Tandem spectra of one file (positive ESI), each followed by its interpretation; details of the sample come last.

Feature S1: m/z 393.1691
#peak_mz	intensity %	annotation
121.100	10
130.051	100	C5H8NO3+
132.015	13
138.022	13	C3H8NO3S+
154.051	22	C7H8NO3+
159.085	11	C8H15OS+
199.068	13	C9H13NO2S+•
200.056	13	C8H10NO5+ (C8H19NO2S lost)
217.082	36	C8H13N2O5+ (C8H16O2S lost)
254.121	12	C13H20NO2S+ (C3H9NO5 lost)
270.116	11	C13H20NO3S+ (C3H9NO4 lost)
300.130	15
318.135	39
328.198	10
344.189	14
356.190	14
374.203	21
375.202	11
ID: Likely formula C16H28N2O7S ([M+H]+, ion C16H29N2O7S+). Class: Carboxylic acids and derivatives. Estimated probability 0.91. Retention 2.7 min.

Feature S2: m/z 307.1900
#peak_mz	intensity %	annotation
95.088	25
105.072	10
107.052	18
107.085	9	C8H11+
109.033	9
133.072	9
143.088	12
147.083	10
149.097	20	C10H13O+ (C8H14O3 lost)
159.082	9
165.094	16
175.110	10
177.091	100	C11H13O2+ (C7H14O2 lost)
178.092	10
187.113	13	C13H15O+ (C5H12O3 lost)
243.172	16
244.176	19
289.179	24	C18H25O3+ (H2O lost)
ID: Composition C18H27O4+; not identified further. Estimated probability 0.98. Retention 5.2 min.

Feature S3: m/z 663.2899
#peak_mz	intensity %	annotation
123.117	3
133.105	4	C7H17S+
147.117	3
155.010	5	C8H2F3+
163.147	4
263.239	5
333.208	16
334.205	4
335.211	3
337.273	100
338.276	20
349.167	6
349.202	3
350.178	4
355.184	11
367.179	8
368.184	4
371.211	4
ID: Level 4: C32H41F3N6O4S | [M+H]+. Retention 5.3 min.

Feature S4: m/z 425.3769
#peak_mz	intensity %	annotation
95.088	28
109.102	60	C8H13+
121.100	28
123.118	100	C9H15+
147.116	52	C11H15+
149.134	48	C11H17+
161.133	57	C12H17+
173.132	46	C13H17+
185.132	36
186.138	28
187.150	52	C14H19+
213.162	30
214.167	35
215.177	39
227.181	48	C17H23+ (C13H26O lost)
229.195	81	C17H25+ (C13H24O lost)
241.195	51	C18H25+ (C12H24O lost)
255.214	46
ID: Composition C30H49O+; not identified further. Class: Prenol lipids. Estimated probability 1.00. Retention 7.8 min.

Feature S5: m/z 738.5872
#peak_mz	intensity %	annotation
97.104	3
109.099	3
259.242	15	C19H31+
276.268	100	C19H34N+
277.271	21
278.282	3
294.278	8	C19H36NO+
295.277	2
300.289	14	C18H38NO2+
301.300	2
331.195	3
366.335	4
396.343	10
558.520	16
559.510	3
560.536	5
597.491	3
647.413	3
ID: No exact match. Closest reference: HexCer 36:3;O2 ([M+H]+ 724.5722), shifted by +14.0157 (+CH2). Formula C43H79NO8, [M+H]+. Reads as one more CH2 (methylated form or homolog). Treat the relationship as a lead only. Retention 9.3 min.

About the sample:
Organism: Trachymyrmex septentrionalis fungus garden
Acquired on: maXis
Sample: method: C18 reversed phase, ESI positive, maXis Q-TOF; extract: dichloromethane:methanol 2:1; material: fungus garden
Dataset: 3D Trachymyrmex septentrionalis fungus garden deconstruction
Keywords: Trachymyrmex septentrionalis, Fungus garden
